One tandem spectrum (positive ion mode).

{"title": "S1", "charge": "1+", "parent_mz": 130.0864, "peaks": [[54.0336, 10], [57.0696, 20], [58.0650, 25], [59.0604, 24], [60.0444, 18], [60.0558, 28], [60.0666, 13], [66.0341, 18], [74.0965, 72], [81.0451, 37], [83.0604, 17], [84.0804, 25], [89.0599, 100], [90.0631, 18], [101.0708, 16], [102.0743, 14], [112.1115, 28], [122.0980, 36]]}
The ion is C6H12NO2+. Estimated probability 0.98.
Peak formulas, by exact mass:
  m/z 54.0336 C3H4N+ loss of C3H8O2
  m/z 57.0696 C4H9+ loss of C2H3NO2
  m/z 58.0650 C3H8N+ loss of C3H4O2
  m/z 60.0444 C2H6NO+ loss of C4H6O
  m/z 66.0341 C4H4N+ loss of C2H8O2
  m/z 74.0965 C4H12N+ loss of C2O2
  m/z 84.0804 C5H10N+ loss of CH2O2
  m/z 89.0599 C4H9O2+ loss of C2H3N
